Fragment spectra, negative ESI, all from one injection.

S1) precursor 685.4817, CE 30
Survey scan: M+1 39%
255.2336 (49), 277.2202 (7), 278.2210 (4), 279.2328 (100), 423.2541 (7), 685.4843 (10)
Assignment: [M-H]- of C38H71O8P: CCCCCC=CCC=CCCCCCCCC(=O)OC(COC(=O)CCCCCCCCCCCCCCC)COP(=O)(O)OC, or an isomer much like it. Class: Glycerophospholipids. Retention time: 7.2 min.
Peaks:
  255.2336: C16H31O2-
  279.2328: C18H31O2-
  685.4843: precursor
Ranked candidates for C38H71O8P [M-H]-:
  CCCCCC=CCC=CCCCCCCCC(=O)OC(COC(=O)CCCCCCCCCCCCCCC)COP(=O)(O)OC: 0.16
  CCCCCCCC=CCCCCCCCC(=O)OCC(COP(=O)(O)OC)OC(=O)CCCCCCCC=CCCCCCCC: 0.05
  CCCCCCC=CCC=CCCCCCCCC(=O)OC(COC(=O)CCCCCCCCCCCCCC)COP(=O)(O)OC: 0.04
  CCCCCC=CCC=CCCCCCCCC(=O)OCC(COP(=O)(O)OC)OC(=O)CCCCCCCCCCCCCCC (in silico): 0.03
  not listed: 0.72

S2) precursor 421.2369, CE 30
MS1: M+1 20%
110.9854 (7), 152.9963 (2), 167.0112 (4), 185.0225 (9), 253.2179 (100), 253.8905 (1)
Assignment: Likely formula C20H39O7P ([M-H]-, ion C20H38O7P-). Class: Glycerophospholipids. Retention time: 7.3 min.
Peaks:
  110.9854: CH4O4P-
  167.0112: C4H8O5P-
  185.0225: C4H10O6P-
  253.2179: C16H29O2-
Ranked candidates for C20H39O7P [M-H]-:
  CCCCCCC=CCCCCCCCC(=O)OCC(O)COP(=O)(O)OC (in silico): 0.17
  CCCCCCC=CCCCCCCCC(=O)OC(CO)COP(=O)(O)OC (in silico): 0.04
  not listed: 0.79

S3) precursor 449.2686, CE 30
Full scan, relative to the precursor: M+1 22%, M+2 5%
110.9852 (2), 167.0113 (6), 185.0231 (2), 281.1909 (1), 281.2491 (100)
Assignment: Likely formula C22H43O7P ([M-H]-, ion C22H42O7P-). Retention time: 8.1 min.
Peaks:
  167.0113: C4H8O5P-
  281.2491: C18H33O2-
Ranked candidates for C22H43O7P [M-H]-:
  CCCCCCCCC=CCCCCCCCC(=O)OCC(O)COP(=O)(O)OC: 0.47
  CCCCCCCCC=CCCCCCCCC(=O)OC(CO)COP(=O)(O)OC: 0.17
  (2-methoxy-3-phosphonooxypropyl) (Z)-octadec-9-enoate, CCCCCCCCC=CCCCCCCCC(=O)OCC(COP(=O)(O)O)OC: 0.04
  not listed: 0.32

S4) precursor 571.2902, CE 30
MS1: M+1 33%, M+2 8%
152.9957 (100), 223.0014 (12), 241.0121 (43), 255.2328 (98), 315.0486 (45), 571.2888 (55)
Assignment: LPI 16:0, C25H49O12P, [M-H]-; lysophosphatidylinositol by its class-specific fragments. Branching and the place of the chain on the backbone are not determined. Retention time: 7.2 min.
Peaks:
  152.9957: C3H6O5P-
  223.0014: C6H8O7P-
  241.0121: C6H10O8P-
  255.2328: C16H31O2-
  315.0486: C9H16O10P-
  571.2888: precursor

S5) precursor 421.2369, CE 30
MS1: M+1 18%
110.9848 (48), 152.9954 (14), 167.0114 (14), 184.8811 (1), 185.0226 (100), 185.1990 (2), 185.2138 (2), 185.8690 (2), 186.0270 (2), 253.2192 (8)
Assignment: Likely formula C20H39O7P ([M-H]-, ion C20H38O7P-). Class: Glycerophospholipids. Retention time: 7.8 min.
Peaks:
  110.9848: CH4O4P-
  152.9954: C3H6O5P-
  167.0114: C4H8O5P-
  185.0226: C4H10O6P-
Ranked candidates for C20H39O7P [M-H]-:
  CCCCCCC=CCCCCCCCC(=O)OCC(O)COP(=O)(O)OC (in silico): 0.17
  not listed: 0.83

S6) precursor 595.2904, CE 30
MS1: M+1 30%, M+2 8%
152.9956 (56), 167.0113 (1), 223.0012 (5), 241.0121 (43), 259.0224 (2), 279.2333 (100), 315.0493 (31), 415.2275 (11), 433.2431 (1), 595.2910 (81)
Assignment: lysophosphatidylinositol; LPI 18:2; C27H49O12P; [M-H]-. Double-bond position and branching are not determined. Retention time: 7.1 min.
Peaks:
  152.9956: C3H6O5P-
  223.0012: C6H8O7P-
  241.0121: C6H10O8P-
  279.2333: C18H31O2-
  315.0493: C9H16O10P-
  595.2910: precursor

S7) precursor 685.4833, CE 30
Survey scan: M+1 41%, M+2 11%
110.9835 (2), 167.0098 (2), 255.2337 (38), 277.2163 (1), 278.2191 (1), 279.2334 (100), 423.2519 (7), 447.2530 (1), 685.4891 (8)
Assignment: Likely formula C38H71O8P ([M-H]-, ion C38H70O8P-). Class: Glycerophospholipids. Retention time: 7.9 min.
Peaks:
  255.2337: C16H31O2-
  279.2334: C18H31O2-
  423.2519: C20H40O7P-
Ranked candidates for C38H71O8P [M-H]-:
  CCCCCC=CCC=CCCCCCCCC(=O)OCC(COP(=O)(O)OC)OC(=O)CCCCCCCCCCCCCCC (in silico): 0.13
  CCCCCCC=CCCCCCCCC(=O)OCC(COP(=O)(O)OC)OC(=O)CCCCCCCC=CCCCCCCCC: 0.11
  CCCCCCCC=CCCCCCCCC(=O)OCC(COP(=O)(O)OC)OC(=O)CCCCCCCC=CCCCCCCC: 0.04
  not listed: 0.72

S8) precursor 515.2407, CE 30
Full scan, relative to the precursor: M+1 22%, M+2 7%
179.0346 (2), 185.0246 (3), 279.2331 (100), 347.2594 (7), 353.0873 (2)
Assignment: Likely formula C22H41O7P ([M-H+HCOONa]-, ion C23H41NaO9P-). This ion alone may not settle the call. Retention time: 7.3 min.
Peaks:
  279.2331: C18H31O2-
  347.2594: C22H35O3-

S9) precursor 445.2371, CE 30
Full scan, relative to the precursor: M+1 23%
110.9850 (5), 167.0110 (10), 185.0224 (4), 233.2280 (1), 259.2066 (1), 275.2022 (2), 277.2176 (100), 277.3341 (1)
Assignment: Likely formula C22H39O7P ([M-H]-, ion C22H38O7P-). Retention time: 7.2 min.
Peaks:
  110.9850: CH4O4P-
  167.0110: C4H8O5P-
  277.2176: C18H29O2-
Ranked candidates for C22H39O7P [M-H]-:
  CCC=CCC=CCC=CCCCCCCCC(=O)OCC(O)COP(=O)(O)OC (in silico): 0.13
  CCC=CCC=CCC=CCCCCCCCC(=O)OC(CO)COP(=O)(O)OC (in silico): 0.04
  not listed: 0.83

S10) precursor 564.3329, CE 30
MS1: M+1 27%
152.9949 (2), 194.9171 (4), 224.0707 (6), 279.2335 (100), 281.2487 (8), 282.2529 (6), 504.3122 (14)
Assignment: lysophosphatidylcholine; LPC 18:2; C26H50NO7P; [M+HCOO]-. Retention time: 7.2 min.
Peaks:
  224.0707: C14H10NO2-
  279.2335: C18H31O2-
  281.2487: C18H33O2-

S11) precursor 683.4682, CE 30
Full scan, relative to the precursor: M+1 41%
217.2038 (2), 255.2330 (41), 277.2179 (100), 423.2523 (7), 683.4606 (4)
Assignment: Likely formula C38H69O8P ([M-H]-, ion C38H68O8P-). Class: Glycerophospholipids. Retention time: 7.9 min.
Peaks:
  255.2330: C16H31O2-
  277.2179: C18H29O2-
  423.2523: C20H40O7P-
  683.4606: precursor
Ranked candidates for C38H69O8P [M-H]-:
  CCCCCC=CCC=CCC=CCCCCC(=O)OC(COC(=O)CCCCCCCCCCCCCCC)COP(=O)(O)OC (in silico): 0.10
  CCC=CCC=CCC=CCCCCCCCC(=O)OCC(COP(=O)(O)OC)OC(=O)CCCCCCCCCCCCCCC (in silico): 0.07
  not listed: 0.83

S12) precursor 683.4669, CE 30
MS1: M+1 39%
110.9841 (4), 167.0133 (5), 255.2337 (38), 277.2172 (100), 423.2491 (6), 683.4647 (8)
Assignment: Likely formula C38H69O8P ([M-H]-, ion C38H68O8P-). Retention time: 7.7 min.
Peaks:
  277.2172: C18H29O2-
  683.4647: precursor
Ranked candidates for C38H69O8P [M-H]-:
  CCCCCC=CCC=CCC=CCCCCC(=O)OC(COC(=O)CCCCCCCCCCCCCCC)COP(=O)(O)OC (in silico): 0.10
  CCC=CCC=CCC=CCCCCCCCC(=O)OCC(COP(=O)(O)OC)OC(=O)CCCCCCCCCCCCCCC (in silico): 0.07
  not listed: 0.83

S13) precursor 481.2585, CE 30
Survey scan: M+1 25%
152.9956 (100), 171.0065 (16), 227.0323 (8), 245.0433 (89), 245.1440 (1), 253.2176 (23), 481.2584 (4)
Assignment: Lipid: LPG 16:1 (C22H43O9P, [M-H]-). Retention time: 7.3 min.
Peaks:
  152.9956: C3H6O5P-
  171.0065: C3H8O6P-
  227.0323: C6H12O7P-
  245.0433: C6H14O8P-
  253.2176: C16H29O2-
  481.2584: precursor

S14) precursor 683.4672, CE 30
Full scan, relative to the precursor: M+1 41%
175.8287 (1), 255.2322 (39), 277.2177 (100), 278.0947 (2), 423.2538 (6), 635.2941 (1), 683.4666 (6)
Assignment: Likely formula C38H69O8P ([M-H]-, ion C38H68O8P-). Class: Glycerophospholipids. Retention time: 7.2 min.
Peaks:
  255.2322: C16H31O2-
  277.2177: C18H29O2-
  683.4666: precursor
Ranked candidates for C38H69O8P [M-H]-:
  CCCCCC=CCC=CCC=CCCCCC(=O)OC(COC(=O)CCCCCCCCCCCCCCC)COP(=O)(O)OC (in silico): 0.10
  CCC=CCC=CCC=CCCCCCCCC(=O)OCC(COP(=O)(O)OC)OC(=O)CCCCCCCCCCCCCCC (in silico): 0.07
  not listed: 0.83

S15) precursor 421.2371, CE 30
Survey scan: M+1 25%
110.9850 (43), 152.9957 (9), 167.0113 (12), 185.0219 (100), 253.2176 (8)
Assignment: Ion formula C20H38O7P-; adduct and structure open. Retention time: 7.6 min.
Peaks:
  110.9850: CH4O4P-
  152.9957: C3H6O5P-
  167.0113: C4H8O5P-
  185.0219: C4H10O6P-
  253.2176: C16H29O2-

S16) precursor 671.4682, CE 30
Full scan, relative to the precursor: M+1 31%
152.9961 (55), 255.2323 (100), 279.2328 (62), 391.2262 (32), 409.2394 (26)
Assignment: Lipid: PA 16:0_18:2 (C37H69O8P, [M-H]-). Chain lengths come from the fragments; sn-positions and double-bond positions are open. Retention time: 8.2 min.
Peaks:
  152.9961: C3H6O5P-
  255.2323: C16H31O2-
  279.2328: C18H31O2-
  391.2262: C19H36O6P-

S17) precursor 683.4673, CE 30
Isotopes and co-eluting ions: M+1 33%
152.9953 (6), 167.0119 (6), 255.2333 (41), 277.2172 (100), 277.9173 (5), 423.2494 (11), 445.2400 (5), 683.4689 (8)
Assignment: Likely formula C38H69O8P ([M-H]-, ion C38H68O8P-). Class: Glycerophospholipids. Retention time: 7.1 min.
Peaks:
  152.9953: C3H6O5P-
  167.0119: C4H8O5P-
  255.2333: C16H31O2-
  277.2172: C18H29O2-
  683.4689: precursor
Ranked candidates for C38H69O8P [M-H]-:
  CCCCCC=CCC=CCC=CCCCCC(=O)OC(COC(=O)CCCCCCCCCCCCCCC)COP(=O)(O)OC (in silico): 0.10
  CCC=CCC=CCC=CCCCCCCCC(=O)OCC(COP(=O)(O)OC)OC(=O)CCCCCCCCCCCCCCC (in silico): 0.07
  not listed: 0.83

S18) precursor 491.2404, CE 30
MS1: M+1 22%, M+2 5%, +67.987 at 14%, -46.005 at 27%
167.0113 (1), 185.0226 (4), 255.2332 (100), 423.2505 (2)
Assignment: Ion formula C21H41NaO9P-; adduct and structure open. Class: Glycerophospholipids. This ion alone may not settle the call. Retention time: 7.6 min.
Peaks:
  255.2332: C16H31O2-

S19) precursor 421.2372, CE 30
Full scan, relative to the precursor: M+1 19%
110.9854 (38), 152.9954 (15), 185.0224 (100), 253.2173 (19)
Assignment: Likely formula C20H39O7P ([M-H]-, ion C20H38O7P-). Class: Glycerophospholipids. Retention time: 8.0 min.
Peaks:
  110.9854: CH4O4P-
  152.9954: C3H6O5P-
  185.0224: C4H10O6P-
  253.2173: C16H29O2-
Ranked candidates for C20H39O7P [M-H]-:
  CCCCCCC=CCCCCCCCC(=O)OCC(O)COP(=O)(O)OC (in silico): 0.17
  not listed: 0.83

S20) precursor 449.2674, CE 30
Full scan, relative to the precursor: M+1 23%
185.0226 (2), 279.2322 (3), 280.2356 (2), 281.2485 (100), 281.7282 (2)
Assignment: Likely formula C22H43O7P ([M-H]-, ion C22H42O7P-). Class: Glycerophospholipids. Retention time: 7.8 min.
Peaks:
  281.2485: C18H33O2-
Ranked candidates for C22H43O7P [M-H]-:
  CCCCCCCCC=CCCCCCCCC(=O)OCC(O)COP(=O)(O)OC: 0.47
  CCCCCCCCC=CCCCCCCCC(=O)OC(CO)COP(=O)(O)OC: 0.17
  (2-methoxy-3-phosphonooxypropyl) (Z)-octadec-9-enoate, CCCCCCCCC=CCCCCCCCC(=O)OCC(COP(=O)(O)O)OC: 0.04
  not listed: 0.32

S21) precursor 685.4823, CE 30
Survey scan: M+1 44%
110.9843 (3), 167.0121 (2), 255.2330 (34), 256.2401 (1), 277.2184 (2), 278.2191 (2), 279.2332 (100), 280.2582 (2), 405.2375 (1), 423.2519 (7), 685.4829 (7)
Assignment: Likely formula C38H71O8P ([M-H]-, ion C38H70O8P-). Class: Glycerophospholipids. Retention time: 8.2 min.
Peaks:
  255.2330: C16H31O2-
  279.2332: C18H31O2-
  423.2519: C20H40O7P-
  685.4829: precursor
Ranked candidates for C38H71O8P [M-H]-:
  CCCCCC=CCC=CCCCCCCCC(=O)OCC(COP(=O)(O)OC)OC(=O)CCCCCCCCCCCCCCC (in silico): 0.13
  CCCCCCC=CCCCCCCCC(=O)OCC(COP(=O)(O)OC)OC(=O)CCCCCCCC=CCCCCCCCC: 0.11
  CCCCCCCC=CCCCCCCCC(=O)OCC(COP(=O)(O)OC)OC(=O)CCCCCCCC=CCCCCCCC: 0.04
  not listed: 0.72

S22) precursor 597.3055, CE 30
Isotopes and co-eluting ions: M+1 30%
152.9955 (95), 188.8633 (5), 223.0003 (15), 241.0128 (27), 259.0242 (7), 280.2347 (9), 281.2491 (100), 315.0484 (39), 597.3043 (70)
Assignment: Level 3: LPI 18:1 | C27H51O12P | [M-H]-. Retention time: 7.2 min.
Peaks:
  152.9955: C3H6O5P-
  223.0003: C6H8O7P-
  259.0242: C13H7O6-
  281.2491: C18H33O2-
  315.0484: C9H16O10P-
  597.3043: precursor

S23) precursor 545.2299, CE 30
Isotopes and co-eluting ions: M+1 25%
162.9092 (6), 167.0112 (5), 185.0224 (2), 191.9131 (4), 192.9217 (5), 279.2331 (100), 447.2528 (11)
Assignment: Ion C22H43O11P2-; neutral C22H44O11P2, RDBE 2; structure open. Retention time: 7.6 min.
Peaks:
  167.0112: C4H8O5P-
  279.2331: C18H31O2-
  447.2528: C22H40O7P- loss of H3PO4

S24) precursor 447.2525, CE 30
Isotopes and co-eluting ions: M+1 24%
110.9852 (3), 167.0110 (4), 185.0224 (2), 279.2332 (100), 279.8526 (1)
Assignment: Ion formula C22H40O7P-; adduct and structure open. Class: Glycerophospholipids. Retention time: 7.8 min.
Peaks:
  279.2332: C18H31O2-

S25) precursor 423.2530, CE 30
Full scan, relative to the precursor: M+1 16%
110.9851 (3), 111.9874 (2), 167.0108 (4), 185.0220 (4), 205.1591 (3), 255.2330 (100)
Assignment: Ion formula C20H40O7P-; adduct and structure open. Class: Glycerophospholipids. Retention time: 8.1 min.
Peaks:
  255.2330: C16H31O2-

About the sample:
Sample origin: Ipomoea batatas
Acquired on: Shimadzu LCMS-9030
Run details: material: leaves; extract: 80% methanol; strain: Atacama; method: reversed-phase C18, negative mode, Shimadzu LCMS-9030 qTOF; number: 4; sample source: leaves Biological Replication
Dataset: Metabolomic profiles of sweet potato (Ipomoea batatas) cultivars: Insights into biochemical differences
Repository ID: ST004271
